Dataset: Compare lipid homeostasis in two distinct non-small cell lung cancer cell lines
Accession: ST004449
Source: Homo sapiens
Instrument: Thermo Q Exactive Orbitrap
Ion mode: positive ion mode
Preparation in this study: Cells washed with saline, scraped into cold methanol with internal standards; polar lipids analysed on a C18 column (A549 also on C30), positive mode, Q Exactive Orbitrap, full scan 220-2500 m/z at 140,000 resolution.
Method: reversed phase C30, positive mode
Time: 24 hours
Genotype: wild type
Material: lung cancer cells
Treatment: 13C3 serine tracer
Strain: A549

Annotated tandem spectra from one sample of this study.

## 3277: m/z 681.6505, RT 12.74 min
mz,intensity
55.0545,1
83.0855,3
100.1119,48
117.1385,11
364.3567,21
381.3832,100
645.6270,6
Ion formula C42H85N2O4+; adduct and structure open. Likely class: Fatty Acyls.
Peaks: 645.6270 C42H81N2O2+ (2 H2O lost); 381.3832 C24H49N2O+; 364.3567 C24H46NO+; 117.1385 C6H17N2+; 100.1119 C6H14N+

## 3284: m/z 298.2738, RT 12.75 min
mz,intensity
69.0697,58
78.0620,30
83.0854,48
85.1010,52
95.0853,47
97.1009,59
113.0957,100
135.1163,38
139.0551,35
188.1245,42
Ion formula C18H36NO2+; adduct and structure open.
Peaks: 135.1163 C10H15+; 113.0957 C7H13O+; 97.1009 C7H13+; 95.0853 C7H11+; 85.1010 C6H13+; 83.0854 C6H11+; 69.0697 C5H9+

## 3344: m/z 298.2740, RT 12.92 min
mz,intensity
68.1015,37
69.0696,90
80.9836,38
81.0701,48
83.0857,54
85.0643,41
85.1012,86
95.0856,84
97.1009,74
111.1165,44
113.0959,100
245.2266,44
Ion formula C18H36NO2+; adduct and structure open.
Peaks: 245.2266 C18H29+ (2 H2O + NH3 lost); 113.0959 C7H13O+; 111.1165 C8H15+; 97.1009 C7H13+; 95.0856 C7H11+; 85.1012 C6H13+; 85.0643 C5H9O+; 83.0857 C6H11+; 81.0701 C6H9+; 69.0696 C5H9+

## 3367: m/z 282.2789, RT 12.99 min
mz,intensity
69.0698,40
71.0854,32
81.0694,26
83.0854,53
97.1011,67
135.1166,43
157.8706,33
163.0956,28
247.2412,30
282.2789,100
Tentative: FA 18:1 amide (C18H35NO, [M+H]+). Class: fatty acid amide.
Peaks: 282.2789 precursor; 135.1166 C10H15+; 97.1011 C7H13+; 83.0854 C6H11+; 81.0694 C6H9+; 71.0854 C5H11+; 69.0698 C5H9+

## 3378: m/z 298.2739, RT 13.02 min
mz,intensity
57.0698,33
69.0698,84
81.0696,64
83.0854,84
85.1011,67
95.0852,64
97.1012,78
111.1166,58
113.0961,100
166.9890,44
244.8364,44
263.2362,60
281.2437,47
Ion formula C18H36NO2+; adduct and structure open.
Peaks: 263.2362 C18H31O+ (H2O + NH3 lost); 113.0961 C7H13O+; 111.1166 C8H15+; 97.1012 C7H13+; 95.0852 C7H11+; 85.1011 C6H13+; 83.0854 C6H11+; 81.0696 C6H9+; 69.0698 C5H9+; 57.0698 C4H9+

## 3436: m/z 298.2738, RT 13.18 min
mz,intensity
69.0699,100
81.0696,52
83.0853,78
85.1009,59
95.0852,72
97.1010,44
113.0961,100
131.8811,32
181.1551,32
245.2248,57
Ion formula C18H36NO2+; adduct and structure open.
Peaks: 113.0961 C7H13O+; 97.1010 C7H13+; 95.0852 C7H11+; 85.1009 C6H13+; 83.0853 C6H11+; 81.0696 C6H9+; 69.0699 C5H9+

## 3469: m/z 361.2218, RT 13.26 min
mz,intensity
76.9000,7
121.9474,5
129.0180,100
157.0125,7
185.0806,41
Tributyl citrate, CCCCOC(=O)CC(O)(CC(=O)OCCCC)C(=O)OCCCC or a close isomer (C18H32O7, [M+H]+). Likely class: Carboxylic acids and derivatives.
Ranked candidates for C18H32O7 [M+H]+: Tributyl citrate, CCCCOC(=O)CC(O)(CC(=O)OCCCC)C(=O)OCCCC: 0.41; tris(2-methylpropyl) 2-hydroxypropane-1,2,3-tricarboxylate, CC(C)COC(=O)CC(O)(CC(=O)OCC(C)C)C(=O)OCC(C)C: 0.05; something else: 0.54
Peaks: 185.0806 C9H13O4+; 157.0125 C6H5O5+; 129.0180 C5H5O4+

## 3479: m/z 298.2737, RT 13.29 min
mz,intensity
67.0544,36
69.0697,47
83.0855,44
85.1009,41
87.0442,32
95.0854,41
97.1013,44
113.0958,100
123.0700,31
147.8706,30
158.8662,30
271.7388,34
Ion formula C18H36NO2+; adduct and structure open.
Peaks: 113.0958 C7H13O+; 97.1013 C7H13+; 95.0854 C7H11+; 87.0442 C4H7O2+; 85.1009 C6H13+; 83.0855 C6H11+; 69.0697 C5H9+; 67.0544 C5H7+

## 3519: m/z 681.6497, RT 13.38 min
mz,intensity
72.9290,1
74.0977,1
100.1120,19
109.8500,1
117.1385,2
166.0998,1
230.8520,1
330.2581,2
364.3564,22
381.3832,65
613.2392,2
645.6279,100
Ion formula C42H85N2O4+; adduct and structure open. Likely class: Fatty Acyls.
Peaks: 645.6279 C42H81N2O2+ (2 H2O lost); 381.3832 C24H49N2O+; 364.3564 C24H46NO+; 100.1120 C6H14N+

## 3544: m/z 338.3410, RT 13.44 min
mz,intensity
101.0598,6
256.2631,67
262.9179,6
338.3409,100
Ion formula C22H44NO+; adduct and structure open.
Ranked candidates for C22H43NO [M+H]+: N-cyclohexylhexadecanamide, CCCCCCCCCCCCCCCC(=O)NC1CCCCC1: 0.25; something else: 0.75
Peaks: 338.3409 precursor; 256.2631 C16H34NO+ (C6H10 lost)

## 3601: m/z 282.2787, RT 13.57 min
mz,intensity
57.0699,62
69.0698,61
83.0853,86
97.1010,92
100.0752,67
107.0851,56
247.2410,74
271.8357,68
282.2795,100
Ion formula C18H36NO+; adduct and structure open. Likely class: Fatty Acyls.
Peaks: 282.2795 precursor; 247.2410 C18H31+ (H2O + NH3 lost); 107.0851 C8H11+; 100.0752 C5H10NO+; 97.1010 C7H13+; 83.0853 C6H11+; 69.0698 C5H9+; 57.0699 C4H9+

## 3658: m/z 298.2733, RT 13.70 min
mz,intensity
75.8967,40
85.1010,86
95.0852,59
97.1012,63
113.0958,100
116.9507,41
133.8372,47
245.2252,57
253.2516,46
Ion formula C18H36NO2+; adduct and structure open. Likely class: Fatty Acyls.
Peaks: 253.2516 C17H33O+ (CH3NO lost); 245.2252 C18H29+ (2 H2O + NH3 lost); 113.0958 C7H13O+; 97.1012 C7H13+; 95.0852 C7H11+; 85.1010 C6H13+

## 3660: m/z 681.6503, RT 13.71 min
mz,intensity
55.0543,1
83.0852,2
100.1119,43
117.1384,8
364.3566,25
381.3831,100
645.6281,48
Ion formula C42H85N2O4+; adduct and structure open. Likely class: Fatty Acyls.
Peaks: 645.6281 C42H81N2O2+ (2 H2O lost); 381.3831 C24H49N2O+; 364.3566 C24H46NO+; 117.1384 C6H17N2+; 100.1119 C6H14N+

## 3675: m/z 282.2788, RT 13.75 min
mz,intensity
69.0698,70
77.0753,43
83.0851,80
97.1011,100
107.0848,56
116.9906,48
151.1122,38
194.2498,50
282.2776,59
Ion formula C18H36NO+; adduct and structure open.
Peaks: 282.2776 precursor; 151.1122 C10H15O+; 107.0848 C8H11+; 97.1011 C7H13+; 83.0851 C6H11+; 69.0698 C5H9+

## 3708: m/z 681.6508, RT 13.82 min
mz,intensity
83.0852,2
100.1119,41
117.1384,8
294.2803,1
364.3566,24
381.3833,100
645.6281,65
Ion formula C42H85N2O4+; adduct and structure open. Likely class: Fatty Acyls.
Peaks: 645.6281 C42H81N2O2+ (2 H2O lost); 381.3833 C24H49N2O+; 364.3566 C24H46NO+; 117.1384 C6H17N2+; 100.1119 C6H14N+

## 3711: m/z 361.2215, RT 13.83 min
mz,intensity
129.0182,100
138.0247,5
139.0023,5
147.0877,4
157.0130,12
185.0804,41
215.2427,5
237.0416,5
Tributyl citrate, CCCCOC(=O)CC(O)(CC(=O)OCCCC)C(=O)OCCCC or a close isomer (C18H32O7, [M+H]+). Likely class: Carboxylic acids and derivatives.
Ranked candidates for C18H32O7 [M+H]+: Tributyl citrate, CCCCOC(=O)CC(O)(CC(=O)OCCCC)C(=O)OCCCC: 0.41; tris(2-methylpropyl) 2-hydroxypropane-1,2,3-tricarboxylate, CC(C)COC(=O)CC(O)(CC(=O)OCC(C)C)C(=O)OCC(C)C: 0.05; something else: 0.54
Peaks: 185.0804 C9H13O4+; 157.0130 C6H5O5+; 129.0182 C5H5O4+

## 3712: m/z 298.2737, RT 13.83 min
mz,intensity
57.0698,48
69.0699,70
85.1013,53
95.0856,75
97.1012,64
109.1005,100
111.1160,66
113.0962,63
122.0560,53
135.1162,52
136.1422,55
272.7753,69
Ion formula C18H36NO2+; adduct and structure open. Likely class: Fatty Acyls.
Peaks: 135.1162 C10H15+; 113.0962 C7H13O+; 111.1160 C8H15+; 109.1005 C8H13+; 97.1012 C7H13+; 95.0856 C7H11+; 85.1013 C6H13+; 69.0699 C5H9+; 57.0698 C4H9+

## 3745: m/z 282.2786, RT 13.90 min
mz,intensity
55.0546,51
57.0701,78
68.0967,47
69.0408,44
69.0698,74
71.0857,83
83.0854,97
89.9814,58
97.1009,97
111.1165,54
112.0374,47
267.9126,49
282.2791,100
Ion formula C18H36NO+; adduct and structure open.
Peaks: 282.2791 precursor; 111.1165 C8H15+; 97.1009 C7H13+; 83.0854 C6H11+; 71.0857 C5H11+; 69.0698 C5H9+; 57.0701 C4H9+; 55.0546 C4H7+

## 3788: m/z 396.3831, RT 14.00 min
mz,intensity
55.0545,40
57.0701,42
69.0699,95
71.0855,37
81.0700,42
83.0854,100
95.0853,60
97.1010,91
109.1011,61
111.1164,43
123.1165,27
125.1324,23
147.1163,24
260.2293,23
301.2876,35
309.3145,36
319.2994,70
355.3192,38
Ion formula C25H50NO2+; adduct and structure open.
Peaks: 319.2994 C22H39O+ (C3H11NO lost); 309.3145 C21H41O+ (C4H9NO lost); 301.2876 C22H37+ (C3H13NO2 lost); 147.1163 C11H15+; 125.1324 C9H17+; 123.1165 C9H15+; 111.1164 C8H15+; 109.1011 C8H13+; 97.1010 C7H13+; 95.0853 C7H11+; 83.0854 C6H11+; 81.0700 C6H9+; 71.0855 C5H11+; 69.0699 C5H9+; 57.0701 C4H9+; 55.0545 C4H7+

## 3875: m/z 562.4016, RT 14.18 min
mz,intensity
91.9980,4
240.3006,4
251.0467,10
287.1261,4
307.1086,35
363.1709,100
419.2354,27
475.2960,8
Level 4: C33H56NO4P | [M+H]+.
Peaks: 475.2960 C28H44O4P+ (C5H13N lost); 419.2354 C24H36O4P+; 363.1709 C20H28O4P+; 307.1086 C16H20O4P+; 251.0467 C12H12O4P+

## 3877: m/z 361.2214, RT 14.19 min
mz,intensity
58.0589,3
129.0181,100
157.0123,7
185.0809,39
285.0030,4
Tributyl citrate, CCCCOC(=O)CC(O)(CC(=O)OCCCC)C(=O)OCCCC or a close isomer (C18H32O7, [M+H]+). Likely class: Carboxylic acids and derivatives.
Ranked candidates for C18H32O7 [M+H]+: Tributyl citrate, CCCCOC(=O)CC(O)(CC(=O)OCCCC)C(=O)OCCCC: 0.41; tris(2-methylpropyl) 2-hydroxypropane-1,2,3-tricarboxylate, CC(C)COC(=O)CC(O)(CC(=O)OCC(C)C)C(=O)OCC(C)C: 0.05; something else: 0.54
Peaks: 185.0809 C9H13O4+; 157.0123 C6H5O5+; 129.0181 C5H5O4+

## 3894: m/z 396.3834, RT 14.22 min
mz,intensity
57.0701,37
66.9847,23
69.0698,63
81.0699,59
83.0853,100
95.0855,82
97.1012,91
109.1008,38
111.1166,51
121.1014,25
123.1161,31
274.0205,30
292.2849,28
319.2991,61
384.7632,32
Ion formula C25H50NO2+; adduct and structure open.
Peaks: 319.2991 C22H39O+ (C3H11NO lost); 123.1161 C9H15+; 121.1014 C9H13+; 111.1166 C8H15+; 109.1008 C8H13+; 97.1012 C7H13+; 95.0855 C7H11+; 83.0853 C6H11+; 81.0699 C6H9+; 69.0698 C5H9+; 57.0701 C4H9+

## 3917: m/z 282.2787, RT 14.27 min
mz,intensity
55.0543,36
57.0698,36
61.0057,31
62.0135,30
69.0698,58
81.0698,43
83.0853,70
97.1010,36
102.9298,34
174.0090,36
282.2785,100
Ion formula C18H36NO+; adduct and structure open.
Peaks: 282.2785 precursor; 97.1010 C7H13+; 83.0853 C6H11+; 81.0698 C6H9+; 69.0698 C5H9+; 57.0698 C4H9+; 55.0543 C4H7+

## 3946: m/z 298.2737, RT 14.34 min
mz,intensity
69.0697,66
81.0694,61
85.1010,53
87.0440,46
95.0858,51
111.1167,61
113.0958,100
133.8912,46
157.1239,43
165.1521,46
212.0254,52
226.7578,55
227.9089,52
Ion formula C18H36NO2+; adduct and structure open.
Peaks: 113.0958 C7H13O+; 111.1167 C8H15+; 95.0858 C7H11+; 87.0440 C4H7O2+; 85.1010 C6H13+; 81.0694 C6H9+; 69.0697 C5H9+

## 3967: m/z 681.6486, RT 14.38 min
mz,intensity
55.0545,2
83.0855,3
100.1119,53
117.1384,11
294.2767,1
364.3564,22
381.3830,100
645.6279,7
Ion formula C42H85N2O4+; adduct and structure open. Likely class: Fatty Acyls.
Peaks: 645.6279 C42H81N2O2+ (2 H2O lost); 381.3830 C24H49N2O+; 364.3564 C24H46NO+; 117.1384 C6H17N2+; 100.1119 C6H14N+

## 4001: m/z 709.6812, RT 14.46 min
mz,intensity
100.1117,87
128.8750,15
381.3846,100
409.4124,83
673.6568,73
C44H89N2O4+; most likely C44H88N2O4 as [M+H]+. No structure assigned. Likely class: Fatty Acyls.
Peaks: 381.3846 C24H49N2O+; 100.1117 C6H14N+

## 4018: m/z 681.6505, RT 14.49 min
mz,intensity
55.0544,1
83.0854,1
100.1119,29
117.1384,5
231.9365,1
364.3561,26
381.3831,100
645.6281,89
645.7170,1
Ion formula C42H85N2O4+; adduct and structure open. Likely class: Fatty Acyls.
Peaks: 645.6281 C42H81N2O2+ (2 H2O lost); 381.3831 C24H49N2O+; 364.3561 C24H46NO+; 117.1384 C6H17N2+; 100.1119 C6H14N+

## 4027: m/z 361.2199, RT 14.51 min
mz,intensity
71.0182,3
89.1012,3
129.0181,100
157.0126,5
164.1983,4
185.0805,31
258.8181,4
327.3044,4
Tributyl citrate, CCCCOC(=O)CC(O)(CC(=O)OCCCC)C(=O)OCCCC or a close isomer (C18H32O7, [M+H]+). Likely class: Carboxylic acids and derivatives.
Ranked candidates for C18H32O7 [M+H]+: Tributyl citrate, CCCCOC(=O)CC(O)(CC(=O)OCCCC)C(=O)OCCCC: 0.41; tris(2-methylpropyl) 2-hydroxypropane-1,2,3-tricarboxylate, CC(C)COC(=O)CC(O)(CC(=O)OCC(C)C)C(=O)OCC(C)C: 0.05; something else: 0.54
Peaks: 185.0805 C9H13O4+; 157.0126 C6H5O5+; 129.0181 C5H5O4+

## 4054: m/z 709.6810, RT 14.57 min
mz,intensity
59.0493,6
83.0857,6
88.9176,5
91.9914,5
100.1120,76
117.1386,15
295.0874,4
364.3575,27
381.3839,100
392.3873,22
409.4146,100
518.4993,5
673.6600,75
C44H89N2O4+; most likely C44H88N2O4 as [M+H]+. No structure assigned. Likely class: Fatty Acyls.
Peaks: 673.6600 C44H85N2O2+ (2 H2O lost); 409.4146 C26H53N2O+; 392.3873 C26H50NO+; 381.3839 C24H49N2O+; 364.3575 C24H46NO+; 117.1386 C6H17N2+; 100.1120 C6H14N+; 83.0857 C6H11+; 59.0493 C3H7O+
